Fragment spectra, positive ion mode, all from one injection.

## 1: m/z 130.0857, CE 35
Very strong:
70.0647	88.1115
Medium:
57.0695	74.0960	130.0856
Likely formula C6H11NO2 ([M+H]+, ion C6H12NO2+). (p = 0.94). Elutes at 249 s.

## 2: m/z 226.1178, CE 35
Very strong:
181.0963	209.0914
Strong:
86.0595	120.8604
Assigned ions: 209.0914 C10H13N2O3+, 181.0963 C9H13N2O2+, 86.0595 C4H8NO+. Ion formula C10H16N3O3+; adduct and structure open. (p = 0.95). Elutes at 254 s.

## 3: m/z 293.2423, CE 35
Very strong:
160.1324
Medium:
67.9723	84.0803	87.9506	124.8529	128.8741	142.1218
Main product ions: 160.1324 C8H18NO2+, 142.1218 C8H16NO+, 84.0803 C5H10N+. C14H32N2O4, seen as [M+H]+; assigned to Edetol, CC(O)CN(CCN(CC(C)O)CC(C)O)CC(C)O. Likely class: Organonitrogen compounds. (p = 0.92). Elutes at 250 s.
Structure candidates for C14H32N2O4 [M+H]+, most likely first: Edetol, CC(O)CN(CCN(CC(C)O)CC(C)O)CC(C)O (92%) | something else (8%)

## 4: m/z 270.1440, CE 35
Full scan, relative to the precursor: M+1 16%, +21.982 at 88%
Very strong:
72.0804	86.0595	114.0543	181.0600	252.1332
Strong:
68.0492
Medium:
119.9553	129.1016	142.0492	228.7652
Fragment formulas: 252.1332 C12H18N3O3+, 181.0600 C8H9N2O3+, 114.0543 C5H8NO2+, 86.0595 C4H8NO+, 72.0804 C4H10N+, 68.0492 C4H6N+. Likely formula C12H19N3O4 ([M+H]+, ion C12H20N3O4+). Likely class: Carboxylic acids and derivatives. (p = 0.98). Elutes at 253 s.

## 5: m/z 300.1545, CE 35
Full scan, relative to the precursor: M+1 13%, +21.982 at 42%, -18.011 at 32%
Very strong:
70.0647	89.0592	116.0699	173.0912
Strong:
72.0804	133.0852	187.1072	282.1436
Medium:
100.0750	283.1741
Assigned ions: 116.0699 C5H10NO2+, 70.0647 C4H8N+. Likely formula C13H21N3O5 ([M+H]+, ion C13H22N3O5+). Likely class: Carboxylic acids and derivatives. (p = 0.98). Elutes at 250 s.
Structure candidates for C13H21N3O5 [M+H]+, most likely first: CC(C)C(NC=O)C(=O)NCC(=O)N1CCCC1C(=O)O (in silico) (17%) | something else (83%)

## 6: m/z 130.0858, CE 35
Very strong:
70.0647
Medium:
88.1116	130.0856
Likely formula C6H11NO2 ([M+H]+, ion C6H12NO2+). (p = 1.00). Elutes at 246 s.
Structure candidates for C6H11NO2 [M+H]+, most likely first: Methyl D-prolinate, COC(=O)C1CCCN1 (34%) | O=C(O)CC1CCCN1 (12%) | something else (54%)

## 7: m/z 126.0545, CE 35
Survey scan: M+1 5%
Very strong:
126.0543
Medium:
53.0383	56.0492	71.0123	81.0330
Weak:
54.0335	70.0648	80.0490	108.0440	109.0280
Main product ions: 81.0330 C5H5O+, 71.0123 C3H3O2+, 56.0492 C3H6N+, 53.0383 C4H5+. Ion formula C6H8NO2+; adduct and structure open. (p = 1.00). Elutes at 243 s.

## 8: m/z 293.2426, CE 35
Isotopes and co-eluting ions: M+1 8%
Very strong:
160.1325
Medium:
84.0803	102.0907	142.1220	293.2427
Assigned ions: 160.1325 C8H18NO2+, 142.1220 C8H16NO+, 102.0907 C5H12NO+, 84.0803 C5H10N+. Neutral formula C14H32N2O4 ([M+H]+); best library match Edetol, SMILES CC(O)CN(CCN(CC(C)O)CC(C)O)CC(C)O. (Organic nitrogen compounds > Organonitrogen compounds). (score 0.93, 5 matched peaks). Elutes at 245 s.

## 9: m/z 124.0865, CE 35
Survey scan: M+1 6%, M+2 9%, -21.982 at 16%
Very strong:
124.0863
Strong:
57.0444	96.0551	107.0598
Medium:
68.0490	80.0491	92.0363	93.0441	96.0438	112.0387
Main product ions: 107.0598 C6H7N2+, 96.0551 C4H6N3+, 57.0444 C2H5N2+. Ion formula C6H10N3+; adduct and structure open. (p = 1.00). Elutes at 253 s.

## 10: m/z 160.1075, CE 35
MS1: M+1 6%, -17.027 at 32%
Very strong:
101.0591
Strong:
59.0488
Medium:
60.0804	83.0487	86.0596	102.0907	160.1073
Main product ions: 101.0591 C5H9O2+, 83.0487 C5H7O+, 59.0488 C3H7O+. Likely formula C6H13N3O2 ([M+H]+, ion C6H14N3O2+). Likely class: Carboxylic acids and derivatives. (p = 0.97). Elutes at 255 s.
Structure candidates for C6H13N3O2 [M+H]+, most likely first: Guanidinobutyric acid methyl ester, COC(=O)CCCNC(=N)N (48%) | something else (52%)

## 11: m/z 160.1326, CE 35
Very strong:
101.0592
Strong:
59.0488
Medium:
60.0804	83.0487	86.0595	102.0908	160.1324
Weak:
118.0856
Main product ions: 101.0592 C5H9O2+, 86.0595 C4H8NO+, 83.0487 C5H7O+, 59.0488 C3H7O+. Ion formula C8H18NO2+; adduct and structure open. (p = 1.00). Elutes at 256 s.

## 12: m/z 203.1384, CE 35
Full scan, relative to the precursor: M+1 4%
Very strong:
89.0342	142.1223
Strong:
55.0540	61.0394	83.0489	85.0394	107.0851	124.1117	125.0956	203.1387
Peaks explained: 142.1223 C8H16NO+, 125.0956 C8H13O+, 107.0851 C8H11+, 89.0342 C2H5N2O2+, 85.0394 C3H5N2O+, 83.0489 C5H7O+. Likely formula C9H18N2O3 ([M+H]+, ion C9H19N2O3+). (p = 0.90). Elutes at 243 s.

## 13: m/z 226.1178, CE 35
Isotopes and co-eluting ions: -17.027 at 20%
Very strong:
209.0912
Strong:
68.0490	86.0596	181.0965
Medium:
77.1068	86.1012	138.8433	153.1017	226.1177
Assigned ions: 209.0912 C10H13N2O3+, 181.0965 C9H13N2O2+, 68.0490 C4H6N+. Likely formula C10H15N3O3 ([M+H]+, ion C10H16N3O3+). Likely class: Carboxylic acids and derivatives. (p = 0.75). Elutes at 248 s.

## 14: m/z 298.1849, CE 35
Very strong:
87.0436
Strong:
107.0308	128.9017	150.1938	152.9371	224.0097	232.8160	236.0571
No annotation. Elutes at 253 s.

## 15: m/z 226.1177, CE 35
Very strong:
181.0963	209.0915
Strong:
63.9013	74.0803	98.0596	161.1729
Fragments: 209.0915 C10H13N2O3+, 181.0963 C9H13N2O2+, 98.0596 C5H8NO+. Likely formula C10H15N3O3 ([M+H]+, ion C10H16N3O3+). Likely class: Carboxylic acids and derivatives. (p = 0.71). Elutes at 245 s.

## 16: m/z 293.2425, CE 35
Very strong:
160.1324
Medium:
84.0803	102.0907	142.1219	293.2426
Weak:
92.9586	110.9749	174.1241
Assigned ions: 160.1324 C8H18NO2+, 142.1219 C8H16NO+, 84.0803 C5H10N+. C14H32N2O4, seen as [M+H]+; assigned to Edetol, CC(O)CN(CCN(CC(C)O)CC(C)O)CC(C)O. Likely class: Organonitrogen compounds. (p = 0.92). Elutes at 247 s.
Structure candidates for C14H32N2O4 [M+H]+, most likely first: Edetol, CC(O)CN(CCN(CC(C)O)CC(C)O)CC(C)O (92%) | something else (8%)

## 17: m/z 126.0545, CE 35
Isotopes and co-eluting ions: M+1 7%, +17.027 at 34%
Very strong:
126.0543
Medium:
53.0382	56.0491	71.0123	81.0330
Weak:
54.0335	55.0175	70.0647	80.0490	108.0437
Peaks explained: 71.0123 C3H3O2+, 56.0491 C3H6N+, 53.0382 C4H5+. Likely formula C6H7NO2 ([M+H]+, ion C6H8NO2+). (p = 0.98). Elutes at 253 s.
Structure candidates for C6H7NO2 [M+H]+, most likely first: 2-methyl-4H-1,4-oxazepin-5-one, CC1=CNC(=O)C=CO1 (6%) | Cc1occc(=O)c1N (in silico) (4%) | Cc1c(N)occc1=O (in silico) (3%) | something else (87%)

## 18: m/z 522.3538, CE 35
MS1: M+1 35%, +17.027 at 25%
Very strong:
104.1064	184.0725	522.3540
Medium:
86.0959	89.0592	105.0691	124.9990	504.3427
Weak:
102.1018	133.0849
Main product ions: 504.3427 C26H51NO6P+, 184.0725 C5H15NO4P+, 104.1064 C5H14NO+, 86.0959 C5H12N+. lysophosphatidylcholine; LPC 18:1; C26H52NO7P; [M+H]+. Elutes at 243 s.

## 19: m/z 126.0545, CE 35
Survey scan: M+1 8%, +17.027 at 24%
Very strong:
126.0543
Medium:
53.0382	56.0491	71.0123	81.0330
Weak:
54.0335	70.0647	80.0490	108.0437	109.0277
Likely formula C6H7NO2 ([M+H]+, ion C6H8NO2+). (p = 0.99). Elutes at 250 s.
Structure candidates for C6H7NO2 [M+H]+, most likely first: 2-methyl-4H-1,4-oxazepin-5-one, CC1=CNC(=O)C=CO1 (6%) | Cc1occc(=O)c1N (in silico) (4%) | Cc1c(N)occc1=O (in silico) (3%) | something else (87%)

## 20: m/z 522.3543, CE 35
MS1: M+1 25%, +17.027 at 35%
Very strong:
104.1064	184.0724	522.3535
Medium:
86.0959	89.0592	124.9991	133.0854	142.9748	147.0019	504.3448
Main product ions: 184.0724 C5H15NO4P+, 124.9991 C2H6O4P+, 104.1064 C5H14NO+, 86.0959 C5H12N+. [M+H]+ of LPC 18:1, C26H52NO7P (rule-based lipid annotation). Elutes at 250 s.

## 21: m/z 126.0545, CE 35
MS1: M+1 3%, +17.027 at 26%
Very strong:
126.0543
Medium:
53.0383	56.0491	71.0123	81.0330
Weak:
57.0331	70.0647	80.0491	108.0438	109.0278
Assigned ions: 81.0330 C5H5O+, 71.0123 C3H3O2+, 56.0491 C3H6N+, 53.0383 C4H5+. Likely formula C6H7NO2 ([M+H]+, ion C6H8NO2+). (p = 0.99). Elutes at 247 s.
Structure candidates for C6H7NO2 [M+H]+, most likely first: 2-methyl-4H-1,4-oxazepin-5-one, CC1=CNC(=O)C=CO1 (6%) | Cc1occc(=O)c1N (in silico) (4%) | Cc1c(N)occc1=O (in silico) (3%) | something else (87%)

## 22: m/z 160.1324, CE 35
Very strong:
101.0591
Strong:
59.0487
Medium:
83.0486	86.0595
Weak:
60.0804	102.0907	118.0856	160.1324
Assigned ions: 101.0591 C5H9O2+, 59.0487 C3H7O+. Ion formula C8H18NO2+; adduct and structure open. (p = 1.00). Elutes at 252 s.

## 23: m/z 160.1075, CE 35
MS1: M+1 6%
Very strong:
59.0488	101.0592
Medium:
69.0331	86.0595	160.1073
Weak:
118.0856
Likely formula C6H13N3O2 ([M+H]+, ion C6H14N3O2+). Likely class: Carboxylic acids and derivatives. (p = 1.00). Elutes at 249 s.
Structure candidates for C6H13N3O2 [M+H]+, most likely first: Guanidinobutyric acid methyl ester, COC(=O)CCCNC(=N)N (49%) | something else (51%)

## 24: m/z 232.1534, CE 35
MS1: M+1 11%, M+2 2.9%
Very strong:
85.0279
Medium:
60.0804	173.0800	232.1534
The precursor loses C3H9N (trimethylamine) to 173.0800. Diagnostic: 85.0279 acylcarnitine marker, 60.0804 protonated trimethylamine. C11H22NO4, seen as [M]+: CAR 4:0. Compound class: acylcarnitine. Elutes at 244 s.

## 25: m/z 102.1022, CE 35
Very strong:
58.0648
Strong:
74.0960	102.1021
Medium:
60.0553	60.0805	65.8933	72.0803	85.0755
Main product ions: 85.0755 C4H9N2+, 60.0805 C3H10N+, 58.0648 C3H8N+. Likely formula C4H11N3 ([M+H]+, ion C4H12N3+). Likely class: Organonitrogen compounds. (p = 0.95). Elutes at 255 s.
Structure candidates for C4H11N3 [M+H]+, most likely first: 2-propylguanidine, CCCN=C(N)N (8%) | N-amino-N'-propylmethanimidamide, CCCN=CNN (4%) | something else (88%)

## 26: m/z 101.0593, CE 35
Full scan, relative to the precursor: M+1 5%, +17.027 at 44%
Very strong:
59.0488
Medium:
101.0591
Ion formula C5H9O2+; adduct and structure open. Possibly formed in the source. (p = 0.98). Elutes at 243 s.

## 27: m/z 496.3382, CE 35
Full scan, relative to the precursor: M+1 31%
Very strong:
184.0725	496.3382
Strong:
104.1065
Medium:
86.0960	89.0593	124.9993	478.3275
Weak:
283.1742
Peaks explained: 184.0725 C5H15NO4P+, 104.1065 C5H14NO+, 86.0960 C5H12N+. Lipid: LPC 16:0 (C24H50NO7P, [M+H]+). The spectrum gives chain length, not branching or attachment site. Elutes at 255 s.

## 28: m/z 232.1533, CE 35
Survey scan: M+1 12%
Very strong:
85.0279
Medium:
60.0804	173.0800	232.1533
Fragment formulas: 173.0800 C8H13O4+, 85.0279 C4H5O2+, 60.0804 C3H10N+. CAR 4:0, C11H21NO4, [M+H]+; acylcarnitine by its class-specific fragments. Elutes at 251 s.

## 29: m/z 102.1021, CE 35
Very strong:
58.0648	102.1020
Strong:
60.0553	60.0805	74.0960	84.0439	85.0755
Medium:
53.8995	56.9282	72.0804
Peaks explained: 60.0805 C3H10N+, 58.0648 C3H8N+. Likely formula C4H11N3 ([M+H]+, ion C4H12N3+). Likely class: Organonitrogen compounds. (p = 0.94). Elutes at 252 s.
Structure candidates for C4H11N3 [M+H]+, most likely first: 2-propylguanidine, CCCN=C(N)N (8%) | N-amino-N'-propylmethanimidamide, CCCN=CNN (4%) | something else (88%)

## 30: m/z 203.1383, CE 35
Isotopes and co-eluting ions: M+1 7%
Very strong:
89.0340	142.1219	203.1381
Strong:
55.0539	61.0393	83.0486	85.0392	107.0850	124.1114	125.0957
Fragments: 142.1219 C8H16NO+, 125.0957 C8H13O+, 89.0340 C2H5N2O2+, 85.0392 C3H5N2O+. Ion formula C9H19N2O3+; adduct and structure open. (p = 0.99). Elutes at 246 s.

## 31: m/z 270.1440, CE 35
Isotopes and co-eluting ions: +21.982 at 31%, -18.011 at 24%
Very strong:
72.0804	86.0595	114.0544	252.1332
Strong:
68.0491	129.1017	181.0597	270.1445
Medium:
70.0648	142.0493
Peaks explained: 252.1332 C12H18N3O3+, 114.0544 C5H8NO2+, 72.0804 C4H10N+. Likely formula C12H19N3O4 ([M+H]+, ion C12H20N3O4+). Likely class: Carboxylic acids and derivatives. (p = 0.98). Elutes at 246 s.

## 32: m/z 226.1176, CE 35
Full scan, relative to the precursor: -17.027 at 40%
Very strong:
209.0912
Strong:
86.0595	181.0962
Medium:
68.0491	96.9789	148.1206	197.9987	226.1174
Likely formula C10H15N3O3 ([M+H]+, ion C10H16N3O3+). Likely class: Carboxylic acids and derivatives. (p = 0.75). Elutes at 251 s.

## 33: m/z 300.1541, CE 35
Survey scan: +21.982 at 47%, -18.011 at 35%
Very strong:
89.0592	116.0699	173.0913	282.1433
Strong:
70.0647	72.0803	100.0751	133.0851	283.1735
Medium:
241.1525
Fragments: 282.1433 C13H20N3O4+, 173.0913 C7H13N2O3+, 116.0699 C5H10NO2+. Likely formula C13H21N3O5 ([M+H]+, ion C13H22N3O5+). Likely class: Carboxylic acids and derivatives. (p = 0.97). Elutes at 254 s.
Structure candidates for C13H21N3O5 [M+H]+, most likely first: CC(C)C(NC=O)C(=O)NCC(=O)N1CCCC1C(=O)O (in silico) (17%) | something else (83%)

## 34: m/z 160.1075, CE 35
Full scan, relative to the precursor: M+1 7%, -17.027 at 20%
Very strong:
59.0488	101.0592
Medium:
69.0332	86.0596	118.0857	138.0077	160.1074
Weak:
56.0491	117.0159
Assigned ions: 101.0592 C5H9O2+, 59.0488 C3H7O+. Likely formula C6H13N3O2 ([M+H]+, ion C6H14N3O2+). Likely class: Carboxylic acids and derivatives. (p = 1.00). Elutes at 258 s.
Structure candidates for C6H13N3O2 [M+H]+, most likely first: Guanidinobutyric acid methyl ester, COC(=O)CCCNC(=N)N (49%) | something else (51%)

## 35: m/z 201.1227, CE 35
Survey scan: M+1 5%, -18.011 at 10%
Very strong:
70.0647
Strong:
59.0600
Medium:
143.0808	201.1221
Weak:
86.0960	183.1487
Assigned ions: 143.0808 C6H11N2O2+, 70.0647 C4H8N+, 59.0600 C2H7N2+. Likely formula C9H16N2O3 ([M+H]+, ion C9H17N2O3+). (p = 0.94). Elutes at 254 s.

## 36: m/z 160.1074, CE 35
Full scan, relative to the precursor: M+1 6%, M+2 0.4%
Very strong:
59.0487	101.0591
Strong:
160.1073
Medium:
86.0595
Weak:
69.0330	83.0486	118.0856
Fragments: 101.0591 C5H9O2+, 86.0595 C4H8NO+, 69.0330 C4H5O+, 59.0487 C3H7O+. Likely formula C6H13N3O2 ([M+H]+, ion C6H14N3O2+). Likely class: Carboxylic acids and derivatives. (p = 1.00). Elutes at 251 s.
Structure candidates for C6H13N3O2 [M+H]+, most likely first: Guanidinobutyric acid methyl ester, COC(=O)CCCNC(=N)N (49%) | something else (51%)

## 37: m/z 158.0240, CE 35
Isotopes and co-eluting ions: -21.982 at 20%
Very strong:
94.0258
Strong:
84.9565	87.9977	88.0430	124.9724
Unknown. Elutes at 244 s.

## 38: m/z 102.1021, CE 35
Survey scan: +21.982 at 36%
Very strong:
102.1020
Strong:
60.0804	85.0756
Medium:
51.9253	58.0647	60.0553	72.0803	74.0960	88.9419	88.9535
Main product ions: 85.0756 C4H9N2+, 60.0804 C3H10N+. Likely formula C4H11N3 ([M+H]+, ion C4H12N3+). Likely class: Organonitrogen compounds. (p = 0.97). Elutes at 249 s.
Structure candidates for C4H11N3 [M+H]+, most likely first: 2-propylguanidine, CCCN=C(N)N (29%) | something else (71%)

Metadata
Acquired on: Obitrap ID-X Tribrid
Sample: method: HILIC, positive ESI, metabolomics; run type: pooled QC; material: Bone
Project: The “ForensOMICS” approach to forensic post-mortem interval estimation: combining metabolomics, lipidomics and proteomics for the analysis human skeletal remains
